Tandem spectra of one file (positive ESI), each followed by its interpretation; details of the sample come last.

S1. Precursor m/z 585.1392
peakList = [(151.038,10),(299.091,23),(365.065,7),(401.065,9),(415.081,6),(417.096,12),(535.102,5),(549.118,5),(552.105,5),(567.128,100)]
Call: Ion C32H25O11+, likely [M+H]+ of C32H24O11; structure open. RT = 686 s.
Peak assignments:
- 151.038 C8H7O3+
- 299.091 C17H15O5+
- 365.065 C20H13O7+
- 417.096 C24H17O7+
- 535.102 C31H19O9+
- 567.128 C32H23O10+

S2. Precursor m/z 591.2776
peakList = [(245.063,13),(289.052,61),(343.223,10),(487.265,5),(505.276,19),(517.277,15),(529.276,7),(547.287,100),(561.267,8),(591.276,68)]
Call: Ion C29H44NaO11+, likely [M+Na]+ of C29H44O11; structure open. RT = 716 s.
Peak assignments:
- 245.063 C8H14NaO7+
- 289.052 C9H14NaO9+
- 343.223 C20H32NaO3+
- 487.265 C26H40NaO7+
- 505.276 C26H42NaO8+
- 517.277 C29H41O8+
- 529.276 C28H42NaO8+
- 547.287 C28H44NaO9+
- 591.276 C29H44NaO11+ (precursor)

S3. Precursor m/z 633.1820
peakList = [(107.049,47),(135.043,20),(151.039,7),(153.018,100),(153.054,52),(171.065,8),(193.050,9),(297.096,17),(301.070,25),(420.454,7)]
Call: Ion C30H33O15+, likely [M+H]+ of C30H32O15; structure open. RT = 635 s.
Peak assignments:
- 107.049 C7H7O+
- 135.043 C8H7O2+
- 151.039 C8H7O3+
- 153.018 C7H5O4+
- 153.054 C8H9O3+
- 171.065 C8H11O4+
- 297.096 C14H17O7+
- 301.070 C16H13O6+

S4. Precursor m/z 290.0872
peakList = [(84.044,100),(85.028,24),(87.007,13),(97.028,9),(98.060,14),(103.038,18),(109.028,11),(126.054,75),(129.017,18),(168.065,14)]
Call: Composition C11H16NO8+; not identified further. RT = 651 s.
Peak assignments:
- 84.044 C4H6NO+
- 85.028 C4H5O2+
- 87.007 C3H3O3+
- 97.028 C5H5O2+
- 98.060 C5H8NO+
- 103.038 C4H7O3+
- 109.028 C6H5O2+
- 126.054 C6H8NO2+
- 129.017 C5H5O4+
- 168.065 C8H10NO3+

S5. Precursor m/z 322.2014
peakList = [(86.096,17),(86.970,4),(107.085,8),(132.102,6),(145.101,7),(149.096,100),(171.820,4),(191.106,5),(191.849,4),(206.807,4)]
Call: Composition C18H28NO4+; not identified further. Likely class: Carboxylic acids and derivatives. RT = 688 s.
Peak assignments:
- 86.096 C5H12N+
- 107.085 C8H11+
- 132.102 C6H14NO2+
- 145.101 C11H13+
- 149.096 C10H13O+
- 191.106 C12H15O2+

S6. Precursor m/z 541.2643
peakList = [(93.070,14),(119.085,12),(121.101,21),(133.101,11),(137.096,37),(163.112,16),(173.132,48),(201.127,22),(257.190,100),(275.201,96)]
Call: Composition C27H41O11+; not identified further. RT = 641 s.
Peak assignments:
- 93.070 C7H9+
- 119.085 C9H11+
- 121.101 C9H13+
- 133.101 C10H13+
- 137.096 C9H13O+
- 163.112 C11H15O+
- 173.132 C13H17+
- 201.127 C14H17O+
- 257.190 C18H25O+

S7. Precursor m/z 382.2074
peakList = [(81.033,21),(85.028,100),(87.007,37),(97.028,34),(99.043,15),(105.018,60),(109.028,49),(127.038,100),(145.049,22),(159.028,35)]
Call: Ion C16H32NO9+, likely [M+NH4]+ of C16H28O9; structure open. Likely class: Fatty Acyls. RT = 652 s.
Peak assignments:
- 81.033 C5H5O+
- 85.028 C4H5O2+
- 87.007 C3H3O3+
- 97.028 C5H5O2+
- 99.043 C5H7O2+
- 105.018 C3H5O4+
- 109.028 C6H5O2+
- 127.038 C6H7O3+
- 145.049 C6H9O4+
- 159.028 C6H7O5+

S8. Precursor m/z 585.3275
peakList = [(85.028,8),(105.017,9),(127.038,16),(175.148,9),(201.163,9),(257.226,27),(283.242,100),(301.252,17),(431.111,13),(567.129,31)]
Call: Ion C30H49O11+, likely [M+H]+ of C30H48O11; structure open. Likely class: Steroids and steroid derivatives. RT = 704 s.
Peak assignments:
- 85.028 C4H5O2+
- 105.017 C3H5O4+
- 127.038 C6H7O3+
- 175.148 C13H19+
- 201.163 C15H21+
- 257.226 C19H29+
- 283.242 C21H31+
- 301.252 C21H33O+

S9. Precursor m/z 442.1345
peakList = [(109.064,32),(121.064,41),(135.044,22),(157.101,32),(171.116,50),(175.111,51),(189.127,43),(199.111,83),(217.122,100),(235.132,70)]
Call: C19H24NO11+ fits the precursor and fragments; [M+NH4]+ of C19H20O11. Structure not assigned. RT = 632 s.
Peak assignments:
- 109.064 C7H9O+
- 121.064 C8H9O+
- 135.044 C8H7O2+
- 157.101 C12H13+
- 171.116 C13H15+
- 175.111 C12H15O+
- 189.127 C13H17O+
- 199.111 C14H15O+
- 217.122 C14H17O2+
- 235.132 C14H19O3+

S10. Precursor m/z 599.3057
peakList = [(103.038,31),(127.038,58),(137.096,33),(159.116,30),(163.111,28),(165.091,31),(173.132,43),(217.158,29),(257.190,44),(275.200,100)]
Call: Composition C30H47O12+; not identified further. RT = 646 s.
Peak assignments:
- 103.038 C4H7O3+
- 127.038 C6H7O3+
- 137.096 C9H13O+
- 159.116 C12H15+
- 163.111 C11H15O+
- 165.091 C10H13O2+
- 173.132 C13H17+
- 217.158 C15H21O+
- 257.190 C18H25O+
- 275.200 C18H27O2+

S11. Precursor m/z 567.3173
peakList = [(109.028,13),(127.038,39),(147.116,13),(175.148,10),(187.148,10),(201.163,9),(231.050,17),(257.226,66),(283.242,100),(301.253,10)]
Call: Composition C30H47O10+; not identified further. Likely class: Steroids and steroid derivatives. RT = 703 s.
Peak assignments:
- 109.028 C6H5O2+
- 127.038 C6H7O3+
- 147.116 C11H15+
- 175.148 C13H19+
- 187.148 C14H19+
- 201.163 C15H21+
- 257.226 C19H29+
- 283.242 C21H31+

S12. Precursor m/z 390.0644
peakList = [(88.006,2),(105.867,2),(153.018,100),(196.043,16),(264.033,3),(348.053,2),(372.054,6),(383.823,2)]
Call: Unassigned. RT = 676 s

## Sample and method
Organism: Sorghum bicolor
Instrument: Orbitrap Fusion
Method: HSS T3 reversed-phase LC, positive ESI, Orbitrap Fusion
Strain: accession PI29
Material: root
Dataset: Sorghum Root Metabolomics
MassIVE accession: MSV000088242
